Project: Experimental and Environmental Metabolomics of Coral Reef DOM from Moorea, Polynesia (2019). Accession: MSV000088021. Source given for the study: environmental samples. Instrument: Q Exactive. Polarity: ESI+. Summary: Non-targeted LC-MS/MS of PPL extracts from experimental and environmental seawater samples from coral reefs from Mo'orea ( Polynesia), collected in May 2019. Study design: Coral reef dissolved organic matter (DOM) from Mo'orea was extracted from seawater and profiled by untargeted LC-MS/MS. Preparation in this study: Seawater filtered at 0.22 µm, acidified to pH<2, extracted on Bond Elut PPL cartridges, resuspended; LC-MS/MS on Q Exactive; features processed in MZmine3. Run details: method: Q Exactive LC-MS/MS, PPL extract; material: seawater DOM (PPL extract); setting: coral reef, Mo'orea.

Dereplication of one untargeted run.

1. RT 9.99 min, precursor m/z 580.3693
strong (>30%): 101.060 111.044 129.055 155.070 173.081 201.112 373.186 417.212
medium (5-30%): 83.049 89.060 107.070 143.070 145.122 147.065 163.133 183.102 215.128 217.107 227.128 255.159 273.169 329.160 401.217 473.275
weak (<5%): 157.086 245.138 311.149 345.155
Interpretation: C28H54NO11+; most likely C28H50O11 as [M+NH4]+. No structure assigned. Class: Carboxylic acids and derivatives.
Annotated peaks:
- 273.169 C14H25O5+
- 255.159 C14H23O4+
- 227.128 C12H19O4+
- 217.107 C10H17O5+
- 215.128 C11H19O4+
- 201.112 C10H17O4+
- 183.102 C10H15O3+
- 173.081 C8H13O4+
- 163.133 C8H19O3+
- 157.086 C8H13O3+
- 155.070 C8H11O3+
- 145.122 C8H17O2+
- 143.070 C7H11O3+
- 111.044 C6H7O2+
- 107.070 C4H11O3+
- 101.060 C5H9O2+
- 89.060 C4H9O2+
- 83.049 C5H7O+

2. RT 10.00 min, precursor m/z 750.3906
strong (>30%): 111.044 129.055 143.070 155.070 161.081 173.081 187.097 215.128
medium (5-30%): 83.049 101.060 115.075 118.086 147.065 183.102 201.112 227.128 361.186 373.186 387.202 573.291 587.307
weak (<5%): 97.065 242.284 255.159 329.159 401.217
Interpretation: C35H60NO16+; most likely C35H56O16 as [M+NH4]+. No structure assigned. Class: Carboxylic acids and derivatives.
Annotated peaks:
- 587.307 C29H47O12+ (C6H13NO4 lost)
- 573.291 C28H45O12+ (C7H15NO4 lost)
- 401.217 C20H33O8+
- 387.202 C19H31O8+
- 373.186 C18H29O8+
- 361.186 C17H29O8+
- 227.128 C12H19O4+
- 215.128 C11H19O4+
- 201.112 C10H17O4+
- 187.097 C9H15O4+
- 183.102 C10H15O3+
- 173.081 C8H13O4+
- 161.081 C7H13O4+
- 155.070 C8H11O3+
- 143.070 C7H11O3+
- 115.075 C6H11O2+
- 111.044 C6H7O2+
- 101.060 C5H9O2+
- 83.049 C5H7O+

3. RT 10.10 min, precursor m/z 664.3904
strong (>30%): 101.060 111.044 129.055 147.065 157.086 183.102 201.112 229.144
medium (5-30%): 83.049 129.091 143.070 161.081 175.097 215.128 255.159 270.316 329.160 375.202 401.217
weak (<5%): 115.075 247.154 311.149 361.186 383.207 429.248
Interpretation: C32H58NO13+; most likely C32H54O13 as [M+NH4]+. No structure assigned.
Annotated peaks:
- 429.248 C22H37O8+
- 401.217 C20H33O8+
- 375.202 C18H31O8+
- 329.160 C16H25O7+
- 270.316 C18H40N+
- 255.159 C14H23O4+
- 229.144 C12H21O4+
- 215.128 C11H19O4+
- 201.112 C10H17O4+
- 183.102 C10H15O3+
- 175.097 C8H15O4+
- 161.081 C7H13O4+
- 157.086 C8H13O3+
- 143.070 C7H11O3+
- 129.091 C7H13O2+
- 111.044 C6H7O2+
- 101.060 C5H9O2+
- 83.049 C5H7O+

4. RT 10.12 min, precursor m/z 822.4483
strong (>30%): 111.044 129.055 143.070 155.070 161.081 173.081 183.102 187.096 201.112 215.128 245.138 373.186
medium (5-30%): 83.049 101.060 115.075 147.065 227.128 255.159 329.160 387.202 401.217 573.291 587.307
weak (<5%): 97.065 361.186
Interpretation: C39H68NO17+; most likely C39H64O17 as [M+NH4]+. No structure assigned.
Annotated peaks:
- 587.307 C29H47O12+
- 573.291 C28H45O12+
- 401.217 C20H33O8+
- 387.202 C19H31O8+
- 373.186 C18H29O8+
- 361.186 C17H29O8+
- 329.160 C16H25O7+
- 255.159 C14H23O4+
- 245.138 C12H21O5+
- 227.128 C12H19O4+
- 215.128 C11H19O4+
- 201.112 C10H17O4+
- 187.096 C9H15O4+
- 183.102 C10H15O3+
- 173.081 C8H13O4+
- 161.081 C7H13O4+
- 155.070 C8H11O3+
- 143.070 C7H11O3+
- 115.075 C6H11O2+
- 111.044 C6H7O2+
- 101.060 C5H9O2+
- 97.065 C6H9O+
- 83.049 C5H7O+

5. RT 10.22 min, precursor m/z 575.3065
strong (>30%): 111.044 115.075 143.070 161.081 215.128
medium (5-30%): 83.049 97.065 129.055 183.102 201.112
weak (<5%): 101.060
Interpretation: The ion is C28H47O12+.
Annotated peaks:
- 215.128 C11H19O4+
- 201.112 C10H17O4+
- 183.102 C10H15O3+
- 161.081 C7H13O4+
- 143.070 C7H11O3+
- 115.075 C6H11O2+
- 111.044 C6H7O2+
- 101.060 C5H9O2+
- 97.065 C6H9O+
- 83.049 C5H7O+

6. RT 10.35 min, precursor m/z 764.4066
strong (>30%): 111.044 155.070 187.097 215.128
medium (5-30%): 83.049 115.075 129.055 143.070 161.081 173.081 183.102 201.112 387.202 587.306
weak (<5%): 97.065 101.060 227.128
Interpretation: C36H62NO16+; most likely C36H58O16 as [M+NH4]+. No structure assigned. Class: Carboxylic acids and derivatives.
Annotated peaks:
- 587.306 C29H47O12+ (C7H15NO4 lost)
- 387.202 C19H31O8+
- 215.128 C11H19O4+
- 201.112 C10H17O4+
- 187.097 C9H15O4+
- 183.102 C10H15O3+
- 173.081 C8H13O4+
- 161.081 C7H13O4+
- 155.070 C8H11O3+
- 143.070 C7H11O3+
- 115.075 C6H11O2+
- 111.044 C6H7O2+
- 83.049 C5H7O+

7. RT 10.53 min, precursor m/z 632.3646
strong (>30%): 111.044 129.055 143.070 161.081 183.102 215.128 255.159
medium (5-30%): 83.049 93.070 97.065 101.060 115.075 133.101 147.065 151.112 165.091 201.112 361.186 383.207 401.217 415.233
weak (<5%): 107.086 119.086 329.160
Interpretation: C31H54NO12+; most likely C31H50O12 as [M+NH4]+. No structure assigned.
Annotated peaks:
- 415.233 C21H35O8+
- 401.217 C20H33O8+
- 383.207 C20H31O7+
- 361.186 C17H29O8+
- 329.160 C16H25O7+
- 255.159 C14H23O4+
- 215.128 C11H19O4+
- 201.112 C10H17O4+
- 183.102 C10H15O3+
- 165.091 C10H13O2+
- 161.081 C7H13O4+
- 151.112 C10H15O+
- 143.070 C7H11O3+
- 133.101 C10H13+
- 119.086 C9H11+
- 115.075 C6H11O2+
- 111.044 C6H7O2+
- 101.060 C5H9O2+
- 97.065 C6H9O+
- 93.070 C7H9+
- 83.049 C5H7O+

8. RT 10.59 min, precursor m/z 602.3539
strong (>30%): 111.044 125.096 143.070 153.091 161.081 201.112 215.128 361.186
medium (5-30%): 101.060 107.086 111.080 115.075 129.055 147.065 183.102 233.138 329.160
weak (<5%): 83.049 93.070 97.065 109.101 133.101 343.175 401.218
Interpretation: C30H52NO11+; most likely C30H48O11 as [M+NH4]+. No structure assigned.
Annotated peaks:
- 401.218 C20H33O8+
- 361.186 C17H29O8+
- 343.175 C17H27O7+
- 329.160 C16H25O7+
- 233.138 C11H21O5+
- 215.128 C11H19O4+
- 201.112 C10H17O4+
- 183.102 C10H15O3+
- 161.081 C7H13O4+
- 153.091 C9H13O2+
- 143.070 C7H11O3+
- 125.096 C8H13O+
- 115.075 C6H11O2+
- 111.080 C7H11O+
- 111.044 C6H7O2+
- 107.086 C8H11+
- 101.060 C5H9O2+
- 83.049 C5H7O+

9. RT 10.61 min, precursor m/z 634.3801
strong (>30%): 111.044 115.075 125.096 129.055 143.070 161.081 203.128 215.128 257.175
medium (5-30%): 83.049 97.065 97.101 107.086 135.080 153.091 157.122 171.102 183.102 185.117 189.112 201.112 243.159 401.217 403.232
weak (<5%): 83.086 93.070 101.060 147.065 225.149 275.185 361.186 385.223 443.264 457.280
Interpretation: C31H56NO12+; most likely C31H52O12 as [M+NH4]+. No structure assigned.
Annotated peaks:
- 457.280 C24H41O8+ (C7H15NO4 lost)
- 443.264 C23H39O8+ (C8H17NO4 lost)
- 403.232 C20H35O8+
- 401.217 C20H33O8+
- 257.175 C14H25O4+
- 243.159 C13H23O4+
- 225.149 C13H21O3+
- 215.128 C11H19O4+
- 203.128 C10H19O4+
- 201.112 C10H17O4+
- 189.112 C9H17O4+
- 185.117 C10H17O3+
- 183.102 C10H15O3+
- 171.102 C9H15O3+
- 161.081 C7H13O4+
- 157.122 C9H17O2+
- 153.091 C9H13O2+
- 143.070 C7H11O3+
- 135.080 C9H11O+
- 125.096 C8H13O+
- 115.075 C6H11O2+
- 111.044 C6H7O2+
- 107.086 C8H11+
- 97.101 C7H13+
- 97.065 C6H9O+
- 83.049 C5H7O+

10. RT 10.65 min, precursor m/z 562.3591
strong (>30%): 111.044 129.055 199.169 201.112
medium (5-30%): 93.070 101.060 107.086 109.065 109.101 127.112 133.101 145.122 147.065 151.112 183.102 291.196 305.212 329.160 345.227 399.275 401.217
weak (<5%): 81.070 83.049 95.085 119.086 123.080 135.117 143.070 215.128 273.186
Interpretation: C28H52NO10+; most likely C28H48O10 as [M+NH4]+. No structure assigned. Class: Carboxylic acids and derivatives.
Annotated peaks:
- 401.217 C20H33O8+ (C8H19NO2 lost)
- 399.275 C22H39O6+ (C6H13NO4 lost)
- 345.227 C18H33O6+
- 329.160 C16H25O7+
- 305.212 C19H29O3+
- 291.196 C18H27O3+
- 215.128 C11H19O4+
- 201.112 C10H17O4+
- 199.169 C12H23O2+
- 183.102 C10H15O3+
- 151.112 C10H15O+
- 145.122 C8H17O2+
- 133.101 C10H13+
- 127.112 C8H15O+
- 123.080 C8H11O+
- 119.086 C9H11+
- 111.044 C6H7O2+
- 109.101 C8H13+
- 109.065 C7H9O+
- 107.086 C8H11+
- 101.060 C5H9O2+
- 93.070 C7H9+
- 81.070 C6H9+

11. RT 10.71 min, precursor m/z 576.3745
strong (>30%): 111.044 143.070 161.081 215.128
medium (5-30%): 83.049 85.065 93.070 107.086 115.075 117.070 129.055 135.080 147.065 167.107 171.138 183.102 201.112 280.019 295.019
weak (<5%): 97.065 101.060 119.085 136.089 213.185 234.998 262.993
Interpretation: C29H54NO10+; most likely C29H50O10 as [M+NH4]+. No structure assigned.
Annotated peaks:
- 215.128 C11H19O4+
- 213.185 C13H25O2+
- 201.112 C10H17O4+
- 183.102 C10H15O3+
- 171.138 C10H19O2+
- 167.107 C10H15O2+
- 161.081 C7H13O4+
- 143.070 C7H11O3+
- 135.080 C9H11O+
- 117.070 C9H9+
- 115.075 C6H11O2+
- 111.044 C6H7O2+
- 107.086 C8H11+
- 101.060 C5H9O2+
- 97.065 C6H9O+
- 93.070 C7H9+
- 85.065 C5H9O+
- 83.049 C5H7O+

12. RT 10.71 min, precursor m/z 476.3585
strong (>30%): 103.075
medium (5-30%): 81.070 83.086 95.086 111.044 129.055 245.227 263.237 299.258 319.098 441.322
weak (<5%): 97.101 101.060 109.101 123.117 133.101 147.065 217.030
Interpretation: C25H50NO7+; most likely C25H46O7 as [M+NH4]+. No structure assigned.
Annotated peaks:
- 441.322 C25H45O6+ (H2O + NH3 lost)
- 299.258 C18H35O3+ (C7H15NO4 lost)
- 245.227 C18H29+
- 133.101 C10H13+
- 111.044 C6H7O2+
- 109.101 C8H13+
- 103.075 C5H11O2+
- 97.101 C7H13+
- 95.086 C7H11+
- 83.086 C6H11+
- 81.070 C6H9+

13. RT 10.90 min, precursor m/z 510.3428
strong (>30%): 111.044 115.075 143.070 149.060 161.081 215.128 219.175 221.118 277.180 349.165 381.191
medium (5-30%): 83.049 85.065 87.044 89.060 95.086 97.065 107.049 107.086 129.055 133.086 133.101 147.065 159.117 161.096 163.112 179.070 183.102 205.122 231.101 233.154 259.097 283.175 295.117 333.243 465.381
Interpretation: C28H48NO7+; most likely C28H44O7 as [M+NH4]+. No structure assigned.
Annotated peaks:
- 381.191 C20H29O7+ (C8H19N lost)
- 333.243 C21H33O3+ (C7H15NO4 lost)
- 295.117 C15H19O6+
- 283.175 C12H27O7+
- 277.180 C17H25O3+
- 259.097 C15H15O4+
- 233.154 C15H21O2+
- 231.101 C14H15O3+
- 221.118 C13H17O3+
- 219.175 C15H23O+
- 215.128 C11H19O4+
- 205.122 C13H17O2+
- 183.102 C10H15O3+
- 179.070 C10H11O3+
- 163.112 C11H15O+
- 161.096 C11H13O+
- 161.081 C7H13O4+
- 159.117 C12H15+
- 149.060 C9H9O2+
- 143.070 C7H11O3+
- 133.101 C10H13+
- 115.075 C6H11O2+
- 111.044 C6H7O2+
- 107.086 C8H11+
- 107.049 C7H7O+
- 97.065 C6H9O+
- 95.086 C7H11+
- 87.044 C4H7O2+
- 85.065 C5H9O+
- 83.049 C5H7O+

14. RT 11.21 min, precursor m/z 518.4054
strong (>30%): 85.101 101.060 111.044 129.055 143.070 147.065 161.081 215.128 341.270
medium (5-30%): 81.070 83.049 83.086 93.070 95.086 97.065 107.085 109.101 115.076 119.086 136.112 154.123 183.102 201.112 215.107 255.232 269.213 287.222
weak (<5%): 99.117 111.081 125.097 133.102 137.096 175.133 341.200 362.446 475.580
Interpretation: C28H56NO7+; most likely C28H52O7 as [M+NH4]+. No structure assigned. Class: Fatty Acyls.
Annotated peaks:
- 341.270 C20H37O4+ (C8H19NO3 lost)
- 287.222 C16H31O4+
- 269.213 C19H27N+•
- 255.232 C16H31O2+
- 215.128 C11H19O4+
- 215.107 C14H15O2+
- 201.112 C10H17O4+
- 183.102 C10H15O3+
- 161.081 C7H13O4+
- 154.123 C9H16NO+
- 143.070 C7H11O3+
- 137.096 C9H13O+
- 133.102 C10H13+
- 125.097 C8H13O+
- 119.086 C9H11+
- 115.076 C6H11O2+
- 111.044 C6H7O2+
- 109.101 C8H13+
- 107.085 C8H11+
- 101.060 C5H9O2+
- 99.117 C7H15+
- 97.065 C6H9O+
- 95.086 C7H11+
- 93.070 C7H9+
- 85.101 C6H13+
- 83.086 C6H11+
- 83.049 C5H7O+
- 81.070 C6H9+

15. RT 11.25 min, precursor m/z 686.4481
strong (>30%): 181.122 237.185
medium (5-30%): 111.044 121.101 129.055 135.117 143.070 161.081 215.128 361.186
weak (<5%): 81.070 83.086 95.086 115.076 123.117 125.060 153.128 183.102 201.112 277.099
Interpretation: C36H64NO11+; most likely C36H60O11 as [M+NH4]+. No structure assigned.
Annotated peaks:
- 361.186 C17H29O8+
- 237.185 C15H25O2+
- 215.128 C11H19O4+
- 201.112 C10H17O4+
- 183.102 C10H15O3+
- 181.122 C11H17O2+
- 161.081 C7H13O4+
- 143.070 C7H11O3+
- 135.117 C10H15+
- 121.101 C9H13+
- 111.044 C6H7O2+
- 95.086 C7H11+
- 83.086 C6H11+

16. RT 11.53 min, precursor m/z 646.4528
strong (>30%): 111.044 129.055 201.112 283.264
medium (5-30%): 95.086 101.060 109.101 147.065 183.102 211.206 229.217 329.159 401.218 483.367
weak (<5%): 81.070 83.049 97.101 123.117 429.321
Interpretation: C34H64NO10+; most likely C34H60O10 as [M+NH4]+. No structure assigned.
Annotated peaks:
- 483.367 C28H51O6+ (C6H13NO4 lost)
- 429.321 C24H45O6+
- 401.218 C20H33O8+
- 329.159 C16H25O7+
- 283.264 C18H35O2+
- 229.217 C14H29O2+
- 211.206 C14H27O+
- 201.112 C10H17O4+
- 183.102 C10H15O3+
- 111.044 C6H7O2+
- 109.101 C8H13+
- 101.060 C5H9O2+
- 95.086 C7H11+
- 81.070 C6H9+

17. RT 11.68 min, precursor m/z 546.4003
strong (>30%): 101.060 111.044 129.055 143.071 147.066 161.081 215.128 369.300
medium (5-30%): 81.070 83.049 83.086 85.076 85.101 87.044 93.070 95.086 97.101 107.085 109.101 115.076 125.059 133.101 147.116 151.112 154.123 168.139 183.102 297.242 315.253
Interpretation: C29H56NO8+; most likely C29H52O8 as [M+NH4]+. No structure assigned.
Annotated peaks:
- 369.300 C22H41O4+ (C7H15NO4 lost)
- 315.253 C18H35O4+
- 297.242 C18H33O3+
- 215.128 C11H19O4+
- 183.102 C10H15O3+
- 168.139 C10H18NO+
- 161.081 C7H13O4+
- 154.123 C9H16NO+
- 151.112 C10H15O+
- 147.116 C11H15+
- 143.071 C7H11O3+
- 133.101 C10H13+
- 115.076 C6H11O2+
- 111.044 C6H7O2+
- 109.101 C8H13+
- 107.085 C8H11+
- 101.060 C5H9O2+
- 97.101 C7H13+
- 95.086 C7H11+
- 93.070 C7H9+
- 87.044 C4H7O2+
- 85.101 C6H13+
- 83.086 C6H11+
- 83.049 C5H7O+
- 81.070 C6H9+

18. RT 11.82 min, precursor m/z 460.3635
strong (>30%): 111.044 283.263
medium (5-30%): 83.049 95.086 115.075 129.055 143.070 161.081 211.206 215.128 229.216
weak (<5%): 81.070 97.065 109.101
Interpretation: C25H50NO6+; most likely C25H46O6 as [M+NH4]+. No structure assigned. Class: Fatty Acyls.
Annotated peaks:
- 283.263 C18H35O2+ (C7H15NO4 lost)
- 229.216 C14H29O2+
- 215.128 C11H19O4+
- 211.206 C14H27O+
- 161.081 C7H13O4+
- 143.070 C7H11O3+
- 115.075 C6H11O2+
- 111.044 C6H7O2+
- 97.065 C6H9O+
- 95.086 C7H11+
- 83.049 C5H7O+
